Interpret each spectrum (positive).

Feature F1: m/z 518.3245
71.073 1
79.055 1
86.097 27 C5H12N+
93.070 1
98.984 1
104.107 77 C5H14NO+
125.000 13 C2H6O4P+
184.073 100 C5H15NO4P+
258.110 1
500.313 9 C26H47NO6P+ loss of H2O
518.324 39 C26H49NO7P+ precursor
Annotation: Level 3: LPC 18:3 | C26H48NO7P | [M+H]+. tR 30.5 min.

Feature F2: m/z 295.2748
57.070 9 C4H9+
67.054 8 C5H7+
69.070 20 C5H9+
70.065 7 C4H8N+
73.040 25 C2H5N2O+
81.070 16 C6H9+
83.086 15 C6H11+
84.081 11 C5H10N+
85.101 4 C6H13+
95.086 25 C7H11+
97.101 6 C7H13+
98.984 9
105.070 5 C8H9+
109.101 18 C8H13+
123.117 8 C9H15+
126.128 11 C8H16N+
137.133 5 C10H17+
140.144 10 C9H18N+
145.016 4
151.149 4 C11H19+
154.159 8 C10H20N+
168.175 21 C11H22N+
182.190 5 C12H24N+
211.181 19 C12H23N2O+ loss of C6H12
225.197 6 C13H25N2O+ loss of C5H10
252.269 57 C17H34N+ loss of HNCO
278.249 4 C18H32NO+ loss of NH3
295.275 100 C18H35N2O+ precursor
Annotation: Best formula C18H34N2O as [M+H]+; not identified further. tR 30.6 min.

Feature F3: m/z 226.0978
64.035 1
65.039 4 C5H5+
77.039 2 C6H5+ phenyl
79.054 45 C6H7+
84.960 2
90.977 2
92.050 5 C6H6N+
95.049 23 C6H7O+
105.045 18 C6H5N2+
106.053 2
107.049 62 C7H7O+ from *c1cc(C)ccc1O
120.056 83 C6H6N3+ from *n1nc2ccccc2n1
128.062 1
139.075 3
152.062 2
153.071 1
154.065 11 C11H8N+ loss of C2H4N2O
155.073 5
168.081 2 C12H10N+ loss of CH2N2O
168.946 1
170.097 3 C12H12N+ loss of CN2O
180.081 4
181.076 2 C12H9N2+ loss of CH3NO
182.084 3
183.068 15 C12H9NO+•
197.084 3
198.102 2
226.098 100 C13H12N3O+ precursor
Annotation: [M+H]+, C13H11N3O, Cc1ccc(O)c(-n2nc3ccccc3n2)c1, Drometrizole [level 2]. tR 30.6 min.

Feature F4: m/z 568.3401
86.097 28 C5H12N+
91.054 1
98.984 1
104.107 74 C5H14NO+
125.000 15 C2H6O4P+
184.073 100 C5H15NO4P+
550.329 8 C30H49NO6P+ loss of H2O
568.340 35 C30H51NO7P+ precursor
Annotation: [M+H]+ of LPC 22:6, C30H50NO7P (rule-based lipid annotation). tR 30.6 min.

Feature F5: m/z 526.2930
79.054 15 C6H7+
81.070 13 C6H9+
91.054 21 C7H7+
93.070 17 C7H9+
95.086 12 C7H11+
98.984 13 H4O4P+
105.070 15 C8H9+
107.086 9 C8H11+
109.101 4 C8H13+
117.070 9 C9H9+
119.086 11 C9H11+
121.101 6 C9H13+
129.070 6 C10H9+
131.086 12 C10H11+
133.101 8 C10H13+
143.085 5 C11H11+
145.101 7 C11H13+
147.117 4 C11H15+
157.101 4 C12H13+
159.117 6 C12H15+
171.117 6 C13H15+
173.021 5 C3H10O6P+
216.063 5 C5H15NO6P+
311.237 5 C22H31O+
354.279 13
385.274 100 C25H37O3+
508.282 7 C27H43NO6P+ loss of H2O
526.292 8 C27H45NO7P+ precursor
Annotation: Lipid: LPE 22:6 (C27H44NO7P, [M+H]+). tR 30.6 min.

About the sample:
Mass spectrometer: Orbitrap ID-X
Preparation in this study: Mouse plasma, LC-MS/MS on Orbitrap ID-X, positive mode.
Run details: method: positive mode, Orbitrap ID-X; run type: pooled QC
Project: Snake Metabolomics bothrops Daboia
Tags: Snake Metabolomics
